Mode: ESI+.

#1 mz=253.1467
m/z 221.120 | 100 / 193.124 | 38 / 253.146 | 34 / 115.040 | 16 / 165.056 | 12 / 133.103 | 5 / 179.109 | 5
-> Ion C14H21O4+, likely [M+H]+ of C14H20O4; structure open. tR 7.9 min.
Possible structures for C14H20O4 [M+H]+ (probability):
- COC(=O)CCC(=O)C1=C(C)C(=O)CCC1(C)C (in silico), p=0.09
- COC(=O)C1(C)CC2C(=O)CC1(C)C(=O)C2(C)C, p=0.07
- other, p=0.84
Annotated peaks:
- 115.040: C5H7O3+
- 133.103: C10H13+
- 165.056: C9H9O3+ loss of C5H12O
- 179.109: C11H15O2+ loss of C3H6O2
- 193.124: C12H17O2+ loss of C2H4O2
- 221.120: C13H17O3+ loss of CH4O
- 253.146: C14H21O4+ (precursor)

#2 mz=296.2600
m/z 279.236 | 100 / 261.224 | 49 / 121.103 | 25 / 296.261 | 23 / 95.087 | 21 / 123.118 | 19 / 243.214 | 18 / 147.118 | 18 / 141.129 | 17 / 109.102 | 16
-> The ion is C18H34NO2+. tR 2.0 min.
Annotated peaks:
- 95.087: C7H11+
- 109.102: C8H13+
- 121.103: C9H13+
- 123.118: C9H15+
- 141.129: C9H17O+
- 147.118: C11H15+
- 243.214: C18H27+ loss of 2 H2O + NH3
- 261.224: C18H29O+ loss of H2O + NH3
- 279.236: C18H31O2+ loss of NH3
- 296.261: C18H34NO2+ (precursor)

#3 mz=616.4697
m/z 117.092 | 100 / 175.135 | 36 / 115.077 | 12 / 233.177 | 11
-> PPG (10), CC(O)COC(C)COC(C)COC(C)COC(C)COC(C)COC(C)COC(C)COC(C)COC(C)CO or a close isomer (C30H62O11, [M+NH4]+). Class: Organooxygen compounds. tR 1.6 min.
Possible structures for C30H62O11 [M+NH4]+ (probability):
- PPG (10), CC(O)COC(C)COC(C)COC(C)COC(C)COC(C)COC(C)COC(C)COC(C)COC(C)CO, p=0.24
- CC(O)COC(C)COC(C)COC(C)COC(C)COCC(C)OCC(C)OCC(C)OCC(C)OCC(C)O, p=0.10
- other, p=0.66
Annotated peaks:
- 115.077: C6H11O2+
- 117.092: C6H13O2+
- 175.135: C9H19O3+
- 233.177: C12H25O4+

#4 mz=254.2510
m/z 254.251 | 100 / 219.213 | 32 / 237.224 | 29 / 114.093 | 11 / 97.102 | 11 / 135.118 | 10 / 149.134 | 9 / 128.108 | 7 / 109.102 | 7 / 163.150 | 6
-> Ion C16H32NO+, likely [M+H]+ of C16H31NO; structure open. Class: Fatty Acyls. tR 6.8 min.
Annotated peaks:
- 97.102: C7H13+
- 109.102: C8H13+
- 114.093: C6H12NO+
- 128.108: C7H14NO+
- 135.118: C10H15+
- 219.213: C16H27+ loss of H2O + NH3
- 237.224: C16H29O+ loss of NH3
- 254.251: C16H32NO+ (precursor)

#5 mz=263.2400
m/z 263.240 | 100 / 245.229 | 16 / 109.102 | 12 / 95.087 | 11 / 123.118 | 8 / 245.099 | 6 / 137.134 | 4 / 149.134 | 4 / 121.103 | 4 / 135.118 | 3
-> The ion is C18H31O+. Class: Fatty Acyls. tR 10.3 min.
Annotated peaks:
- 95.087: C7H11+
- 109.102: C8H13+
- 121.103: C9H13+
- 123.118: C9H15+
- 135.118: C10H15+
- 137.134: C10H17+
- 149.134: C11H17+
- 245.229: C18H29+ loss of H2O
- 263.240: C18H31O+ (precursor)

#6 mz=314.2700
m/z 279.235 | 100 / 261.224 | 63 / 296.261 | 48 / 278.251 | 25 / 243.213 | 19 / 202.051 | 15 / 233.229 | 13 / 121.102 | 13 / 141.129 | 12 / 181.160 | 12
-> The ion is C18H36NO3+. tR 5.6 min.
Annotated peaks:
- 121.102: C9H13+
- 141.129: C9H17O+
- 181.160: C12H21O+
- 233.229: C17H29+ loss of CH7NO3
- 243.213: C18H27+ loss of H9NO3
- 261.224: C18H29O+ loss of 2 H2O + NH3
- 278.251: C18H32NO+ loss of 2 H2O
- 279.235: C18H31O2+ loss of H2O + NH3
- 296.261: C18H34NO2+ loss of H2O

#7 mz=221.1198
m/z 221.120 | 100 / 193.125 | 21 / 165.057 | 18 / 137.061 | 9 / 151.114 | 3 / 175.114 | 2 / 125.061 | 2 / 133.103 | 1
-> Ion C13H17O3+, likely [M+H]+ of C13H16O3; structure open. tR 9.7 min.
Possible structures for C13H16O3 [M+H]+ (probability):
- 8-methoxy-2,2-dimethyl-3,4-dihydrochromene-6-carbaldehyde, COc1cc(C=O)cc2c1OC(C)(C)CC2, p=0.11
- 7-methoxy-2,2-dimethyl-3,4-dihydrochromene-6-carbaldehyde, COc1cc2c(cc1C=O)CCC(C)(C)O2, p=0.04
- 2-hydroxy-4-methoxy-5-(2-methylbut-3-en-2-yl)benzaldehyde, C=CC(C)(C)c1cc(C=O)c(O)cc1OC, p=0.03
- other, p=0.82
Annotated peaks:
- 125.061: C7H9O2+ loss of C6H8O
- 133.103: C10H13+ loss of C3H4O3
- 137.061: C8H9O2+ loss of C5H8O
- 151.114: C10H15O+ loss of C3H2O2
- 165.057: C9H9O3+ loss of C4H8
- 175.114: C12H15O+ loss of CH2O2
- 193.125: C12H17O2+ loss of CO
- 221.120: C13H17O3+ (precursor)

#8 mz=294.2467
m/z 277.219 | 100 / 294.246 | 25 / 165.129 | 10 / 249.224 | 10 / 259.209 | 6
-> The ion is C18H32NO2+. tR 0.2 min.
Annotated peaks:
- 165.129: C11H17O+
- 249.224: C17H29O+ loss of CH3NO
- 259.209: C18H27O+ loss of H2O + NH3
- 277.219: C18H29O2+ loss of NH3
- 294.246: C18H32NO2+ (precursor)

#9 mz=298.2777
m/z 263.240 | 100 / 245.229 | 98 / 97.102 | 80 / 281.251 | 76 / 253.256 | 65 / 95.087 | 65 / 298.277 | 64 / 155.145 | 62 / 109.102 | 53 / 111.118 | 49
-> The ion is C18H36NO2+. tR 1.6 min.
Possible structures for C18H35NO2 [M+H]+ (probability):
- 10-oxooctadecanamide, CCCCCCCCC(=O)CCCCCCCCC(N)=O, p=0.25
- 8-(3-octyloxiran-2-yl)octanamide, CCCCCCCCC1OC1CCCCCCCC(N)=O, p=0.08
- other, p=0.67
Annotated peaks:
- 95.087: C7H11+
- 97.102: C7H13+
- 109.102: C8H13+
- 111.118: C8H15+
- 155.145: C10H19O+
- 245.229: C18H29+ loss of 2 H2O + NH3
- 253.256: C17H33O+ loss of CH3NO
- 263.240: C18H31O+ loss of H2O + NH3
- 281.251: C18H33O2+ loss of NH3
- 298.277: C18H36NO2+ (precursor)

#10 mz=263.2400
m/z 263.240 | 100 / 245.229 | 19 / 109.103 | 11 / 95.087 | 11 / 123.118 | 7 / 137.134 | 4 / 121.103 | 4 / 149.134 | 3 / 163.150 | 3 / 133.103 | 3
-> The ion is C18H31O+. Class: Fatty Acyls. tR 11.3 min.
Annotated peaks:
- 95.087: C7H11+
- 109.103: C8H13+
- 121.103: C9H13+
- 123.118: C9H15+
- 133.103: C10H13+
- 137.134: C10H17+
- 149.134: C11H17+
- 163.150: C12H19+
- 245.229: C18H29+ loss of H2O
- 263.240: C18H31O+ (precursor)

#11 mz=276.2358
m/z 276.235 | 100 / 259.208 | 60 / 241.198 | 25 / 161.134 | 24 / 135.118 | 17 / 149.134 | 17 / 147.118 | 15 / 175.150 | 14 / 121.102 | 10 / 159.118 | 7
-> The ion is C18H30NO+. tR 2.5 min.
Annotated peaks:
- 121.102: C9H13+
- 135.118: C10H15+
- 147.118: C11H15+
- 149.134: C11H17+
- 159.118: C12H15+
- 161.134: C12H17+
- 175.150: C13H19+
- 241.198: C18H25+ loss of H2O + NH3
- 259.208: C18H27O+ loss of NH3
- 276.235: C18H30NO+ (precursor)

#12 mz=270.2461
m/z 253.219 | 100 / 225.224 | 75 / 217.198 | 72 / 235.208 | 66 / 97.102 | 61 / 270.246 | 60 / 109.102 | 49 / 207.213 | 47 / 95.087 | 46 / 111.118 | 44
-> The ion is C16H32NO2+. tR 7.2 min.
Annotated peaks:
- 95.087: C7H11+
- 97.102: C7H13+
- 109.102: C8H13+
- 111.118: C8H15+
- 207.213: C15H27+ loss of CH5NO2
- 217.198: C16H25+ loss of 2 H2O + NH3
- 225.224: C15H29O+ loss of CH3NO
- 235.208: C16H27O+ loss of H2O + NH3
- 253.219: C16H29O2+ loss of NH3
- 270.246: C16H32NO2+ (precursor)

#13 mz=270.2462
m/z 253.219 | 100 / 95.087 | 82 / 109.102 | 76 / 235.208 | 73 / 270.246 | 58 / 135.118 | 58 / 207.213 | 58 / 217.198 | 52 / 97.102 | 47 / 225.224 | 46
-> The ion is C16H32NO2+. tR 6.1 min.
Annotated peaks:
- 95.087: C7H11+
- 97.102: C7H13+
- 109.102: C8H13+
- 135.118: C10H15+
- 207.213: C15H27+ loss of CH5NO2
- 217.198: C16H25+ loss of 2 H2O + NH3
- 225.224: C15H29O+ loss of CH3NO
- 235.208: C16H27O+ loss of H2O + NH3
- 253.219: C16H29O2+ loss of NH3
- 270.246: C16H32NO2+ (precursor)

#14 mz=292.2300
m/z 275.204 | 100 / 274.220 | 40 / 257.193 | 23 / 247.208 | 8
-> The ion is C18H30NO2+. tR 0.3 min.
Annotated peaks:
- 247.208: C17H27O+ loss of CH3NO
- 257.193: C18H25O+ loss of H2O + NH3
- 274.220: C18H28NO+ loss of H2O
- 275.204: C18H27O2+ loss of NH3

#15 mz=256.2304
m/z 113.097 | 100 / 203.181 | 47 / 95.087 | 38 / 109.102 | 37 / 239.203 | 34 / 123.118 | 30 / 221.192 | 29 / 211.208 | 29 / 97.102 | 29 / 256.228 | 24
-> The ion is C15H30NO2+. tR 2.4 min.
Annotated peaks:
- 95.087: C7H11+
- 97.102: C7H13+
- 109.102: C8H13+
- 113.097: C7H13O+
- 123.118: C9H15+
- 203.181: C15H23+ loss of 2 H2O + NH3
- 211.208: C14H27O+ loss of CH3NO
- 221.192: C15H25O+ loss of H2O + NH3
- 239.203: C15H27O2+ loss of NH3
- 256.228: C15H30NO2+ (precursor)

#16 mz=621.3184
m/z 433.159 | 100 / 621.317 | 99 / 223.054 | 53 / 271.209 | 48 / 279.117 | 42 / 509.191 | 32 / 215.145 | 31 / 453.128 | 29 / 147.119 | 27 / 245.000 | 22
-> Ion C33H51O7P2+, likely [M+H]+ of C33H50O7P2; structure open. Class: Benzene and substituted derivatives. tR 9.0 min.
Possible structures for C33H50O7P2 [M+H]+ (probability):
- CC(C)(C)c1ccc(OP2OCC3(CO2)COP(=O)(Oc2ccc(C(C)(C)C)cc2C(C)(C)C)OC3)c(C(C)(C)C)c1, p=0.30
- CC(C)(C)c1ccc(OP2(=O)OCC3(CO2)COP(=O)(c2ccc(C(C)(C)C)cc2C(C)(C)C)OC3)c(C(C)(C)C)c1 (in silico), p=0.04
- other, p=0.66
Annotated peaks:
- 147.119: C11H15+
- 215.145: C15H19O+
- 223.054: C11H12O3P+
- 245.000: C5H11O7P2+
- 271.209: C19H27O+
- 279.117: C15H20O3P+
- 433.159: C19H31O7P2+
- 453.128: C21H27O7P2+
- 509.191: C25H35O7P2+
- 621.317: C33H51O7P2+ (precursor)

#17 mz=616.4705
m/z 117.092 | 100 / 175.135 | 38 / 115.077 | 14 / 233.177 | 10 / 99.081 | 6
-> PPG (10), CC(O)COC(C)COC(C)COC(C)COC(C)COC(C)COC(C)COC(C)COC(C)COC(C)CO or a close isomer (C30H62O11, [M+NH4]+). Class: Organooxygen compounds. tR 2.6 min.
Possible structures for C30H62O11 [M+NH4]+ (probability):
- PPG (10), CC(O)COC(C)COC(C)COC(C)COC(C)COC(C)COC(C)COC(C)COC(C)COC(C)CO, p=0.35
- CC(O)COC(C)COC(C)COC(C)COC(C)COCC(C)OCC(C)OCC(C)OCC(C)OCC(C)O, p=0.10
- other, p=0.55
Annotated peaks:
- 99.081: C6H11O+
- 115.077: C6H11O2+
- 117.092: C6H13O2+
- 175.135: C9H19O3+
- 233.177: C12H25O4+

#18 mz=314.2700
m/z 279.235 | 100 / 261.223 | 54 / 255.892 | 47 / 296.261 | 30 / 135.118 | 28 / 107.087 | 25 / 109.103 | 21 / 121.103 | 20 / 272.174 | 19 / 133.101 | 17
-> The ion is C18H36NO3+. Class: Fatty Acyls. tR 3.1 min.
Annotated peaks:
- 107.087: C8H11+
- 109.103: C8H13+
- 121.103: C9H13+
- 135.118: C10H15+
- 261.223: C18H29O+ loss of 2 H2O + NH3
- 279.235: C18H31O2+ loss of H2O + NH3
- 296.261: C18H34NO2+ loss of H2O

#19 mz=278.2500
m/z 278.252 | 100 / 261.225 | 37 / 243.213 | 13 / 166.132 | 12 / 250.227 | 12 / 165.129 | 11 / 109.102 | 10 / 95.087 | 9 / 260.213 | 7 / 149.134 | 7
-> The ion is C18H32NO+. tR 2.8 min.
Annotated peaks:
- 95.087: C7H11+
- 109.102: C8H13+
- 149.134: C11H17+
- 165.129: C11H17O+
- 243.213: C18H27+ loss of H2O + NH3
- 261.225: C18H29O+ loss of NH3
- 278.252: C18H32NO+ (precursor)

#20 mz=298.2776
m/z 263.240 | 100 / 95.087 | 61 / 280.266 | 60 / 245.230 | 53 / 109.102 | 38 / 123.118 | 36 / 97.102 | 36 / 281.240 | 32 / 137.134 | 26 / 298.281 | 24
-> The ion is C18H36NO2+. Class: Fatty Acyls. tR 9.7 min.
Possible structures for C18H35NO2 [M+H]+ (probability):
- CCCCCCCCCC(=O)CCCCCCCC(N)=O (in silico), p=0.13
- 10-oxooctadecanamide, CCCCCCCCC(=O)CCCCCCCCC(N)=O, p=0.03
- other, p=0.84
Annotated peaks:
- 95.087: C7H11+
- 97.102: C7H13+
- 109.102: C8H13+
- 123.118: C9H15+
- 137.134: C10H17+
- 245.230: C18H29+ loss of 2 H2O + NH3
- 263.240: C18H31O+ loss of H2O + NH3
- 280.266: C18H34NO+ loss of H2O

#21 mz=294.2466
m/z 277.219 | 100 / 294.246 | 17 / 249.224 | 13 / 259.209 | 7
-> The ion is C18H32NO2+. tR 2.2 min.
Annotated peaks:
- 249.224: C17H29O+ loss of CH3NO
- 259.209: C18H27O+ loss of H2O + NH3
- 277.219: C18H29O2+ loss of NH3
- 294.246: C18H32NO2+ (precursor)

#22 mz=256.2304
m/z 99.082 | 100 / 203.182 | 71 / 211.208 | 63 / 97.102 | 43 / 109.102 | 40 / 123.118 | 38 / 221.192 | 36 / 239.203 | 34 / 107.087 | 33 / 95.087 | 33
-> The ion is C15H30NO2+. tR 0.4 min.
Annotated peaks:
- 95.087: C7H11+
- 97.102: C7H13+
- 99.082: C6H11O+
- 107.087: C8H11+
- 109.102: C8H13+
- 123.118: C9H15+
- 203.182: C15H23+ loss of 2 H2O + NH3
- 211.208: C14H27O+ loss of CH3NO
- 221.192: C15H25O+ loss of H2O + NH3
- 239.203: C15H27O2+ loss of NH3

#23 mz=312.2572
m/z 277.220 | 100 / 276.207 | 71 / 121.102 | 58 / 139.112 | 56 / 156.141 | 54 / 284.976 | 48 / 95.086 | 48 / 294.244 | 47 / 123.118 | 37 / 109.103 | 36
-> The ion is C18H34NO3+. tR 7.8 min.
Annotated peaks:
- 95.086: C7H11+
- 109.103: C8H13+
- 121.102: C9H13+
- 123.118: C9H15+
- 139.112: C9H15O+
- 156.141: C9H18NO+
- 277.220: C18H29O2+ loss of H2O + NH3

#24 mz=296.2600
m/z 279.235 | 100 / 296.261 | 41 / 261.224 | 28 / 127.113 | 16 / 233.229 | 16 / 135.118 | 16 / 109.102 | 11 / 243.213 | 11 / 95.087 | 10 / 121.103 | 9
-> The ion is C18H34NO2+. tR 0.9 min.
Annotated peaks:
- 95.087: C7H11+
- 109.102: C8H13+
- 121.103: C9H13+
- 127.113: C8H15O+
- 135.118: C10H15+
- 233.229: C17H29+ loss of CH5NO2
- 243.213: C18H27+ loss of 2 H2O + NH3
- 261.224: C18H29O+ loss of H2O + NH3
- 279.235: C18H31O2+ loss of NH3
- 296.261: C18H34NO2+ (precursor)

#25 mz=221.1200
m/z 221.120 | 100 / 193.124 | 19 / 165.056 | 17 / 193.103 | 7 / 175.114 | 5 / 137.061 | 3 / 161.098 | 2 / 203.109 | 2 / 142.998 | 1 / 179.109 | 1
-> Ion C13H17O3+, likely [M+H]+ of C13H16O3; structure open. tR 7.9 min.
Possible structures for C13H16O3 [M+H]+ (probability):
- 8-methoxy-2,2-dimethyl-3,4-dihydrochromene-6-carbaldehyde, COc1cc(C=O)cc2c1OC(C)(C)CC2, p=0.10
- 7-methoxy-2,2-dimethyl-3,4-dihydrochromene-6-carbaldehyde, COc1cc2c(cc1C=O)CCC(C)(C)O2, p=0.04
- 2-hydroxy-4-methoxy-5-(2-methylbut-3-en-2-yl)benzaldehyde, C=CC(C)(C)c1cc(C=O)c(O)cc1OC, p=0.03
- other, p=0.83
Annotated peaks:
- 137.061: C8H9O2+ loss of C5H8O
- 161.098: C11H13O+ loss of C2H4O2
- 165.056: C9H9O3+ loss of C4H8
- 175.114: C12H15O+ loss of CH2O2
- 179.109: C11H15O2+ loss of C2H2O
- 193.124: C12H17O2+ loss of CO
- 203.109: C13H15O2+ loss of H2O
- 221.120: C13H17O3+ (precursor)

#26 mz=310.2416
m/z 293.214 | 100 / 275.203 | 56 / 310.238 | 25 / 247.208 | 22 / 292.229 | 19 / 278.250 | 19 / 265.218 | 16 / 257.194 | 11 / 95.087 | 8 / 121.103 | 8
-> The ion is C18H32NO3+. tR 4.8 min.
Annotated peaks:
- 95.087: C7H11+
- 121.103: C9H13+
- 247.208: C17H27O+ loss of CH5NO2
- 257.194: C18H25O+ loss of 2 H2O + NH3
- 265.218: C17H29O2+ loss of CH3NO
- 275.203: C18H27O2+ loss of H2O + NH3
- 292.229: C18H30NO2+ loss of H2O
- 293.214: C18H29O3+ loss of NH3
- 310.238: C18H32NO3+ (precursor)

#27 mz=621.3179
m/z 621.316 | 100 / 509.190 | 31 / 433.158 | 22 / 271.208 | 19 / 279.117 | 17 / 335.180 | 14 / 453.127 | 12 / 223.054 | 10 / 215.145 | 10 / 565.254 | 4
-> Ion C33H51O7P2+, likely [M+H]+ of C33H50O7P2; structure open. Class: Benzene and substituted derivatives. tR 6.6 min.
Possible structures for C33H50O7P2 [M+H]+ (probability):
- CC(C)(C)c1ccc(OP2OCC3(CO2)COP(=O)(Oc2ccc(C(C)(C)C)cc2C(C)(C)C)OC3)c(C(C)(C)C)c1, p=0.30
- CC(C)(C)c1ccc(OP2(=O)OCC3(CO2)COP(=O)(c2ccc(C(C)(C)C)cc2C(C)(C)C)OC3)c(C(C)(C)C)c1 (in silico), p=0.04
- other, p=0.66
Annotated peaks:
- 215.145: C15H19O+
- 223.054: C11H12O3P+
- 271.208: C19H27O+
- 433.158: C19H31O7P2+
- 453.127: C21H27O7P2+
- 509.190: C25H35O7P2+
- 565.254: C29H43O7P2+ loss of C4H8
- 621.316: C33H51O7P2+ (precursor)

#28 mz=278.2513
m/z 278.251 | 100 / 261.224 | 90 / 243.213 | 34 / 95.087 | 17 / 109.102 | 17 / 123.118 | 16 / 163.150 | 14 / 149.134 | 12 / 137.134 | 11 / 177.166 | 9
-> The ion is C18H32NO+. tR 4.7 min.
Annotated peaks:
- 95.087: C7H11+
- 109.102: C8H13+
- 123.118: C9H15+
- 137.134: C10H17+
- 149.134: C11H17+
- 163.150: C12H19+
- 177.166: C13H21+
- 243.213: C18H27+ loss of H2O + NH3
- 261.224: C18H29O+ loss of NH3
- 278.251: C18H32NO+ (precursor)

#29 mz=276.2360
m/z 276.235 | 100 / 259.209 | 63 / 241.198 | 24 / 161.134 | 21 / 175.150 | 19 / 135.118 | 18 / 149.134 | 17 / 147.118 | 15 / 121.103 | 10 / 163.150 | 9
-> The ion is C18H30NO+. tR 3.7 min.
Annotated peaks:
- 121.103: C9H13+
- 135.118: C10H15+
- 147.118: C11H15+
- 149.134: C11H17+
- 161.134: C12H17+
- 163.150: C12H19+
- 175.150: C13H19+
- 241.198: C18H25+ loss of H2O + NH3
- 259.209: C18H27O+ loss of NH3
- 276.235: C18H30NO+ (precursor)

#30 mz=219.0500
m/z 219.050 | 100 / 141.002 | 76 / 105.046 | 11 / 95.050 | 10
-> Ion C12H11O2S+, likely [M+H]+ of C12H10O2S; structure open. Class: Benzene and substituted derivatives. tR 5.7 min.
Possible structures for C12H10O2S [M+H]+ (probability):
- Diphenylsulfone, O=S(=O)(c1ccccc1)c1ccccc1, p=0.44
- other, p=0.56
Annotated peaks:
- 95.050: C6H7O+
- 141.002: C6H5O2S+ loss of C6H6
- 219.050: C12H11O2S+ (precursor)

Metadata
Organism: Mus musculus
Mass spectrometer: LTQ Orbitrap Velos
Preparation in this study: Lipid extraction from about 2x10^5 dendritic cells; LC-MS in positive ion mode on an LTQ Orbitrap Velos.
Material: dendritic cells
Treatment: mock inoculum
Time: 4 h
Method: lipidomics, positive mode, LTQ Orbitrap Velos
Data set: Mouse dendritic cell lipidome response to wild-type West Nile virus (WNV-NY)
Repository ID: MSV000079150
